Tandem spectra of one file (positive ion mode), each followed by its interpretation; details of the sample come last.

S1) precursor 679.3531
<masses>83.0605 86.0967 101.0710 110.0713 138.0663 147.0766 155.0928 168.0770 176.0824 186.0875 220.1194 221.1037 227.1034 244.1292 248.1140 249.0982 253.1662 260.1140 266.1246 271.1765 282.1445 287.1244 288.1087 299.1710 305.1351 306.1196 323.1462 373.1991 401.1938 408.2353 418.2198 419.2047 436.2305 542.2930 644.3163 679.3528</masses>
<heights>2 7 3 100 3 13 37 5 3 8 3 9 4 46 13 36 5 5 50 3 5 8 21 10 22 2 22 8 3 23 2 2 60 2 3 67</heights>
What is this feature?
Likely formula C29H46N10O9 ([M+H]+, ion C29H47N10O9+). Likely class: Polypeptides. tR 1.0 min.
Peak assignments: m/z 679.3528 C29H47N10O9+ (precursor); m/z 373.1991 C18H25N6O3+; m/z 323.1462 C13H19N6O4+; m/z 282.1445 C13H20N3O4+; m/z 266.1246 C11H16N5O3+; m/z 260.1140 C12H14N5O2+; m/z 253.1662 C12H21N4O2+; m/z 249.0982 C11H13N4O3+; m/z 244.1292 C10H18N3O4+; m/z 221.1037 C10H13N4O2+; m/z 186.0875 C7H12N3O3+; m/z 168.0770 C7H10N3O2+; m/z 155.0928 C6H11N4O+; m/z 147.0766 C5H11N2O3+; m/z 110.0713 C5H8N3+; m/z 86.0967 C5H12N+
Ranked candidates for C29H46N10O9 [M+H]+: 0.42 CC(C)CC(NC(=O)CNC(=O)C(CCC(N)=O)NC(=O)C(N)Cc1cnc[nH]1)C(=O)N1CCCC1C(=O)NC(CCC(N)=O)C(=O)O; 0.05 CCC(C)C(NC(=O)CNC(=O)C(CCC(N)=O)NC(=O)C(N)Cc1cnc[nH]1)C(=O)N1CCCC1C(=O)NC(CCC(N)=O)C(=O)O (in silico); 0.53 other

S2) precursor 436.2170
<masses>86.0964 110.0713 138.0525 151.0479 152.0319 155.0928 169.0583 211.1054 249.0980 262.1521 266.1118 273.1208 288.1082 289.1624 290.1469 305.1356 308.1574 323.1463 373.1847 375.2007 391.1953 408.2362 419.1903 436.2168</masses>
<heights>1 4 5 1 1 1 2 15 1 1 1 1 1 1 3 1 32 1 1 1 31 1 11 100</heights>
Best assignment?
Likely formula C18H31N5O6 ([M+Na]+, ion C18H31N5NaO6+). Likely class: Polypeptides. tR 1.1 min.
Peak assignments: m/z 436.2168 C18H31N5NaO6+ (precursor); m/z 419.1903 C18H28N4NaO6+ (NH3 lost); m/z 391.1953 C17H28N4NaO5+ (CH3NO lost); m/z 266.1118 C10H17N3NaO4+; m/z 211.1054 C8H16N2NaO3+; m/z 169.0583 C5H10N2NaO3+; m/z 138.0525 C5H9NNaO2+; m/z 110.0713 C5H8N3+
Ranked candidates for C18H31N5O6 [M+Na]+: 0.07 CC(C)CC(N)C(=O)NCC(=O)N1CCCC1C(=O)NC(CCC(N)=O)C(=O)O (in silico); 0.03 CCC(C)C(N)C(=O)NCC(=O)N1CCCC1C(=O)NC(CCC(N)=O)C(=O)O (in silico); 0.90 other

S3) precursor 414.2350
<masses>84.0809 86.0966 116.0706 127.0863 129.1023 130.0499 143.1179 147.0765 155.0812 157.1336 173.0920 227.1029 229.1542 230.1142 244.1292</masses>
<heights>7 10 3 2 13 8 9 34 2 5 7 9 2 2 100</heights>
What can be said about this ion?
Likely formula C18H31N5O6 ([M+H]+, ion C18H32N5O6+). tR 1.0 min.
Peak assignments: m/z 244.1292 C10H18N3O4+; m/z 227.1029 C10H15N2O4+; m/z 173.0920 C7H13N2O3+; m/z 157.1336 C8H17N2O+; m/z 147.0765 C5H11N2O3+; m/z 143.1179 C7H15N2O+; m/z 130.0499 C5H8NO3+; m/z 129.1023 C6H13N2O+; m/z 86.0966 C5H12N+; m/z 84.0809 C5H10N+
Ranked candidates for C18H31N5O6 [M+H]+: 0.06 CC(C)CC(NC(=O)CN)C(=O)N1CCCC1C(=O)NC(CCC(N)=O)C(=O)O (in silico); 0.05 CCC(C)C(NC(=O)CN)C(=O)N1CCCC1C(=O)NC(CCC(N)=O)C(=O)O (in silico); 0.89 other

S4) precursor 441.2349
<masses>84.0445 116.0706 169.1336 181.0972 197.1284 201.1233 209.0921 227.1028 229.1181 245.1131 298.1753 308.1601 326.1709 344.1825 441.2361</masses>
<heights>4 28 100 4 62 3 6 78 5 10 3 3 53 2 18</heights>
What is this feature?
Likely formula C20H32N4O7 ([M+H]+, ion C20H33N4O7+). Likely class: Polypeptides. tR 1.1 min.
Peak assignments: m/z 441.2361 C20H33N4O7+ (precursor); m/z 326.1709 C15H24N3O5+; m/z 245.1131 C10H17N2O5+; m/z 229.1181 C10H17N2O4+; m/z 227.1028 C10H15N2O4+; m/z 209.0921 C10H13N2O3+; m/z 197.1284 C10H17N2O2+; m/z 169.1336 C9H17N2O+; m/z 116.0706 C5H10NO2+
Ranked candidates for C20H32N4O7 [M+H]+: 0.22 CC(C)C(NC(=O)C1CCCN1)C(=O)NC(CCC(=O)O)C(=O)N1CCCC1C(=O)O (in silico); 0.78 other

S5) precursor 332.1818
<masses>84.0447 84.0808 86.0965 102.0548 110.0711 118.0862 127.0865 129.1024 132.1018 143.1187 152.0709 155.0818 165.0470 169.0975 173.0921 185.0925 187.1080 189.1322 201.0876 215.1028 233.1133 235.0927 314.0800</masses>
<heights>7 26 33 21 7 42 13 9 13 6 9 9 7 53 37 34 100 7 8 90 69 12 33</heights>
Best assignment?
Likely formula C14H25N3O6 ([M+H]+, ion C14H26N3O6+). tR 1.2 min.
Peak assignments: m/z 235.0927 C8H15N2O6+ (C6H11N lost); m/z 233.1133 C9H17N2O5+ (C5H9NO lost); m/z 215.1028 C9H15N2O4+; m/z 201.0876 C8H13N2O4+; m/z 187.1080 C8H15N2O3+; m/z 185.0925 C8H13N2O3+; m/z 173.0921 C7H13N2O3+; m/z 169.0975 C8H13N2O2+; m/z 155.0818 C7H11N2O2+; m/z 152.0709 C8H10NO2+; m/z 143.1187 C7H15N2O+; m/z 132.1018 C6H14NO2+; m/z 129.1024 C6H13N2O+; m/z 127.0865 C6H11N2O+; m/z 118.0862 C5H12NO2+; m/z 110.0711 C5H8N3+; m/z 102.0548 C4H8NO2+; m/z 86.0965 C5H12N+; m/z 84.0808 C5H10N+; m/z 84.0447 C4H6NO+

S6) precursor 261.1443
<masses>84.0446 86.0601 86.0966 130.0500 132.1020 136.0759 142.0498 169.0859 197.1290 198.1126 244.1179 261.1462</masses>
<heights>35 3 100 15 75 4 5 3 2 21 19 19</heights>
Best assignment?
The ion is C11H21N2O5+. Likely class: Carboxylic acids and derivatives. Possibly formed in the source. tR 1.1 min.
Peak assignments: m/z 261.1462 C11H21N2O5+ (precursor); m/z 244.1179 C11H18NO5+ (NH3 lost); m/z 198.1126 C10H16NO3+ (CH5NO2 lost); m/z 142.0498 C6H8NO3+; m/z 132.1020 C6H14NO2+; m/z 130.0500 C5H8NO3+; m/z 86.0966 C5H12N+; m/z 84.0446 C4H6NO+

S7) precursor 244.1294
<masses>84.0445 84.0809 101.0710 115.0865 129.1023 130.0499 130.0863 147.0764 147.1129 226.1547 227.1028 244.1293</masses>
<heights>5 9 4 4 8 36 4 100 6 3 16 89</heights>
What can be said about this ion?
The ion is C10H18N3O4+. Likely class: Carboxylic acids and derivatives. Possibly formed in the source. tR 1.2 min.
Peak assignments: m/z 244.1293 C10H18N3O4+ (precursor); m/z 227.1028 C10H15N2O4+ (NH3 lost); m/z 147.1129 C6H15N2O2+ (C4H3NO2 lost); m/z 147.0764 C5H11N2O3+ (C5H7NO lost); m/z 130.0499 C5H8NO3+; m/z 129.1023 C6H13N2O+; m/z 115.0865 C5H11N2O+; m/z 84.0809 C5H10N+; m/z 84.0445 C4H6NO+

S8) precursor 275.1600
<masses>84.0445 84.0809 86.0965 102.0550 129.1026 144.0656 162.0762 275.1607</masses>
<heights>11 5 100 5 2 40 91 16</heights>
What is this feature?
Level 3: related to the [M+H]+ ion of Leu-Glu, CC(C)CC(N)C(=O)NC(CCC(=O)O)C(=O)O, with +CH2 (+14.0157 Da). Ion C12H23N2O5+, neutral C12H22N2O5. Reads as one more CH2 (methylated form or homolog). The formula is firmer than the structure. tR 1.3 min.
Peak assignments: m/z 275.1607 C12H23N2O5+ (precursor); m/z 162.0762 C6H12NO4+; m/z 144.0656 C6H10NO3+; m/z 129.1026 C6H13N2O+; m/z 102.0550 C4H8NO2+; m/z 86.0965 C5H12N+; m/z 84.0809 C5H10N+; m/z 84.0445 C4H6NO+

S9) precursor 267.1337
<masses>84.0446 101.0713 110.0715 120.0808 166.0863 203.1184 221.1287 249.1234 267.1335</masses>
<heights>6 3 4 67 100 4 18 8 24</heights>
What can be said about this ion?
The ion is C13H19N2O4+. Likely class: Carboxylic acids and derivatives. tR 1.0 min.
Peak assignments: m/z 267.1335 C13H19N2O4+ (precursor); m/z 249.1234 C13H17N2O3+ (H2O lost); m/z 221.1287 C12H17N2O2+ (CH2O2 lost); m/z 166.0863 C9H12NO2+; m/z 120.0808 C8H10N+; m/z 84.0446 C4H6NO+

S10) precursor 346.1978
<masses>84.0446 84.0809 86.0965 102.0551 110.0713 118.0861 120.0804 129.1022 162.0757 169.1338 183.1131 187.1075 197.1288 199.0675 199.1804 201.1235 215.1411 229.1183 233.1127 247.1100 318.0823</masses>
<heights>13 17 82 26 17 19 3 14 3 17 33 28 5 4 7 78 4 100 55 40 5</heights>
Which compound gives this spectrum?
Likely formula C15H27N3O6 ([M+H]+, ion C15H28N3O6+). Likely class: Polypeptides. tR 1.3 min.
Peak assignments: m/z 233.1127 C9H17N2O5+; m/z 229.1183 C10H17N2O4+; m/z 201.1235 C9H17N2O3+; m/z 199.1804 C11H23N2O+; m/z 197.1288 C10H17N2O2+; m/z 187.1075 C8H15N2O3+; m/z 183.1131 C9H15N2O2+; m/z 169.1338 C9H17N2O+; m/z 129.1022 C6H13N2O+; m/z 118.0861 C5H12NO2+; m/z 110.0713 C5H8N3+; m/z 102.0551 C4H8NO2+; m/z 86.0965 C5H12N+; m/z 84.0809 C5H10N+; m/z 84.0446 C4H6NO+
Ranked candidates for C15H27N3O6 [M+H]+: 0.45 Glu-Val-Val, CC(C)C(NC(=O)C(NC(=O)C(N)CCC(=O)O)C(C)C)C(=O)O; 0.04 Val-Glu-Val, CC(C)C(N)C(=O)NC(CCC(=O)O)C(=O)NC(C(=O)O)C(C)C; 0.03 Leu-Asp-Val, CC(C)CC(N)C(=O)NC(CC(=O)O)C(=O)NC(C(=O)O)C(C)C; 0.48 other

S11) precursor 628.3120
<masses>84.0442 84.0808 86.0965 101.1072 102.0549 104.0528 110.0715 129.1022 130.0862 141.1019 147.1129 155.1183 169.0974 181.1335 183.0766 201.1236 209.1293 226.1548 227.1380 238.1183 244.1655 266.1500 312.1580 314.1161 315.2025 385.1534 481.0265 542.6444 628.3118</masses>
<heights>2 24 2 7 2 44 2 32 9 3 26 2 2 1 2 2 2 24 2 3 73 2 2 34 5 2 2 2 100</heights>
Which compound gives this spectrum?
The ion is C27H46N7O8S+. Likely class: Polypeptides. tR 1.4 min.
Peak assignments: m/z 628.3118 C27H46N7O8S+ (precursor); m/z 315.2025 C14H27N4O4+; m/z 244.1655 C11H22N3O3+; m/z 238.1183 C11H16N3O3+; m/z 226.1548 C11H20N3O2+; m/z 147.1129 C6H15N2O2+; m/z 130.0862 C6H12NO2+; m/z 129.1022 C6H13N2O+; m/z 104.0528 C4H10NS+; m/z 101.1072 C5H13N2+; m/z 84.0808 C5H10N+

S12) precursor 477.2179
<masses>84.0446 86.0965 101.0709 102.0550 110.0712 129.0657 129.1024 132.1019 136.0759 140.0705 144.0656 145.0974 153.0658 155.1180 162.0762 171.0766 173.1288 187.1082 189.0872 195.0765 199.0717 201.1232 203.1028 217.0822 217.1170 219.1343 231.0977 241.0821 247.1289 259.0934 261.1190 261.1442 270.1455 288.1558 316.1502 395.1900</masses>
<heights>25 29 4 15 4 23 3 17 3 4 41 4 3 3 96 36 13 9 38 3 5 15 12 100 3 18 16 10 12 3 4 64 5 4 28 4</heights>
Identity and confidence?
Likely formula C19H32N4O10 ([M+H]+, ion C19H33N4O10+). tR 1.3 min.
Peak assignments: m/z 316.1502 C13H22N3O6+; m/z 270.1455 C12H20N3O4+; m/z 261.1442 C11H21N2O5+; m/z 247.1289 C10H19N2O5+; m/z 241.0821 C10H13N2O5+; m/z 231.0977 C9H15N2O5+; m/z 219.1343 C9H19N2O4+; m/z 217.0822 C8H13N2O5+; m/z 203.1028 C8H15N2O4+; m/z 201.1232 C9H17N2O3+; m/z 199.0717 C8H11N2O4+; m/z 189.0872 C7H13N2O4+; m/z 187.1082 C8H15N2O3+; m/z 173.1288 C8H17N2O2+; m/z 171.0766 C7H11N2O3+; m/z 162.0762 C6H12NO4+; m/z 145.0974 C6H13N2O2+; m/z 144.0656 C6H10NO3+; m/z 132.1019 C6H14NO2+; m/z 129.0657 C5H9N2O2+; m/z 110.0712 C5H8N3+; m/z 102.0550 C4H8NO2+; m/z 101.0709 C4H9N2O+; m/z 86.0965 C5H12N+; m/z 84.0446 C4H6NO+

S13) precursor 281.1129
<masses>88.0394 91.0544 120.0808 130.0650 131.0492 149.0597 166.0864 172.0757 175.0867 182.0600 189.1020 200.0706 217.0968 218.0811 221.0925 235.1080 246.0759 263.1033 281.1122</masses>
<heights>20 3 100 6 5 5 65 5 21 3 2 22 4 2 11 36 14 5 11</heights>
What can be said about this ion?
Level 2: Asp-Phe | C13H16N2O5 | [M+H]+ | OC(=O)CC(N)C(O)=NC(Cc1ccccc1)C(=O)O. (Carboxylic acids and derivatives). tR 1.1 min.
Peak assignments: m/z 281.1122 C13H17N2O5+ (precursor); m/z 263.1033 C13H15N2O4+ (H2O lost); m/z 246.0759 C13H12NO4+ (H2O + NH3 lost); m/z 235.1080 C12H15N2O3+ (CH2O2 lost); m/z 221.0925 C11H13N2O3+ (*C(N)C(O)=NC(Cc1ccccc1)C(=O)O); m/z 218.0811 C12H12NO3+ (CH5NO2 lost); m/z 217.0968 C12H13N2O2+ (CH2O2 + H2O lost); m/z 200.0706 C12H10NO2+ (CH7NO3 lost); m/z 189.1020 C11H13N2O+ (C2H4O4 lost); m/z 182.0600 C12H8NO+ (CH9NO4 lost); m/z 175.0867 C10H11N2O+; m/z 172.0757 C11H10NO+; m/z 166.0864 C9H12NO2+; m/z 149.0597 C9H9O2+ (*C(Cc1ccccc1)C(=O)O); m/z 131.0492 C9H7O+; m/z 130.0650 C9H8N+; m/z 120.0808 C8H10N+ phenylalanine immonium; m/z 91.0544 C7H7+ benzyl/tropylium; m/z 88.0394 C3H6NO2+

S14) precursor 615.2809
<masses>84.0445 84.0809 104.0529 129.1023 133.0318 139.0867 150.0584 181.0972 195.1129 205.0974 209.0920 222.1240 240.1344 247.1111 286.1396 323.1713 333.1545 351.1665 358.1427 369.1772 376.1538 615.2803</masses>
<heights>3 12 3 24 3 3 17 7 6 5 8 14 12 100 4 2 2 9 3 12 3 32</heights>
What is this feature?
Likely formula C26H42N6O9S ([M+H]+, ion C26H43N6O9S+). Likely class: Polypeptides. tR 1.4 min.
Peak assignments: m/z 615.2803 C26H43N6O9S+ (precursor); m/z 369.1772 C16H25N4O6+; m/z 351.1665 C16H23N4O5+; m/z 286.1396 C12H20N3O5+; m/z 240.1344 C11H18N3O3+; m/z 222.1240 C11H16N3O2+; m/z 209.0920 C10H13N2O3+; m/z 205.0974 C11H13N2O2+; m/z 195.1129 C10H15N2O2+; m/z 181.0972 C9H13N2O2+; m/z 150.0584 C5H12NO2S+; m/z 129.1023 C6H13N2O+; m/z 84.0809 C5H10N+
Ranked candidates for C26H42N6O9S [M+H]+: 0.23 CSCCC(NC(=O)C1CCCN1C(=O)C(CCC(=O)O)NC(=O)C(CCCCN)NC(=O)C1CCC(=O)N1)C(=O)O (in silico); 0.77 other

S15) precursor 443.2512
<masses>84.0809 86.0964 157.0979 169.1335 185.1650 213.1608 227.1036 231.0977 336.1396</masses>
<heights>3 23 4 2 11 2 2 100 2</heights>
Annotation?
Likely formula C20H34N4O7 ([M+H]+, ion C20H35N4O7+). tR 1.2 min.
Peak assignments: m/z 231.0977 C9H15N2O5+; m/z 185.1650 C10H21N2O+; m/z 86.0964 C5H12N+
Ranked candidates for C20H34N4O7 [M+H]+: 0.07 CCC(C)C(N)C(=O)NC(C(=O)N1CCCC1C(=O)NC(CC(=O)O)C(=O)O)C(C)C (in silico); 0.06 CC(C)CC(N)C(=O)NC(C(=O)N1CCCC1C(=O)NC(CC(=O)O)C(=O)O)C(C)C (in silico); 0.87 other

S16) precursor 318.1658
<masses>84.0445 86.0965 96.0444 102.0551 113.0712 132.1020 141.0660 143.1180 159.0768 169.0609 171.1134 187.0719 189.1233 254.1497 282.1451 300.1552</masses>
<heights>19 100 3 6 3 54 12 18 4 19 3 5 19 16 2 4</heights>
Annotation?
Likely formula C13H23N3O6 ([M+H]+, ion C13H24N3O6+). Likely class: Carboxylic acids and derivatives. tR 1.0 min.
Peak assignments: m/z 300.1552 C13H22N3O5+ (H2O lost); m/z 254.1497 C12H20N3O3+ (CH2O2 + H2O lost); m/z 189.1233 C8H17N2O3+; m/z 187.0719 C7H11N2O4+; m/z 169.0609 C7H9N2O3+; m/z 159.0768 C6H11N2O3+; m/z 143.1180 C7H15N2O+; m/z 141.0660 C6H9N2O2+; m/z 132.1020 C6H14NO2+; m/z 102.0551 C4H8NO2+; m/z 86.0965 C5H12N+; m/z 84.0445 C4H6NO+
Ranked candidates for C13H23N3O6 [M+H]+: 0.16 Glu-Gly-Leu, CC(C)CC(NC(=O)CNC(=O)C(N)CCC(=O)O)C(=O)O; 0.08 Glu-Gly-Ile, CCC(C)C(NC(=O)CNC(=O)C(N)CCC(=O)O)C(=O)O; 0.76 other

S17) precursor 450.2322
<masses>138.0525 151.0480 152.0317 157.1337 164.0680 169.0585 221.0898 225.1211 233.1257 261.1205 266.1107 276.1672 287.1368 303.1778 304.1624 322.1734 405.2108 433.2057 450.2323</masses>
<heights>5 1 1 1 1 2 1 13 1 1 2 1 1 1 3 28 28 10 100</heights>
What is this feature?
Likely formula C19H33N5O6 ([M+Na]+, ion C19H33N5NaO6+). Likely class: Polypeptides. tR 1.0 min.
Peak assignments: m/z 450.2323 C19H33N5NaO6+ (precursor); m/z 433.2057 C19H30N4NaO6+ (NH3 lost); m/z 405.2108 C18H30N4NaO5+ (CH3NO lost); m/z 322.1734 C14H25N3NaO4+; m/z 276.1672 C10H22N5O4+; m/z 266.1107 C10H17N3NaO4+; m/z 225.1211 C9H18N2NaO3+; m/z 169.0585 C5H10N2NaO3+; m/z 164.0680 C7H11NNaO2+; m/z 138.0525 C5H9NNaO2+
Ranked candidates for C19H33N5O6 [M+Na]+: 0.14 CC(C)CC(NC(=O)C(C)N)C(=O)N1CCCC1C(=O)NC(CCC(N)=O)C(=O)O (in silico); 0.05 CCC(C)C(NC(=O)C(C)N)C(=O)N1CCCC1C(=O)NC(CCC(N)=O)C(=O)O (in silico); 0.81 other

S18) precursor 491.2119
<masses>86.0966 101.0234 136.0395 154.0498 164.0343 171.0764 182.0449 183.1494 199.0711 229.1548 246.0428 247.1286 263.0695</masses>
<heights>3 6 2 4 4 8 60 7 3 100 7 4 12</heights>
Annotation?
The ion is C21H32N4NaO8+. This ion alone may not settle the call. tR 1.3 min.
Peak assignments: m/z 263.0695 C17H11O3+; m/z 229.1548 C11H21N2O3+; m/z 183.1494 C10H19N2O+; m/z 182.0449 C8H8NO4+; m/z 171.0764 C7H11N2O3+; m/z 164.0343 C8H6NO3+; m/z 101.0234 C4H5O3+

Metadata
Sample origin: Bacillus subtilis
Acquired on: Q-Exactive
Sample: genotype: wild type
Title: SystemWide MS course MZmine-GNPS tutorial Test Data
Keywords: Metabolomics, MZmine, GNPS, test data
Repository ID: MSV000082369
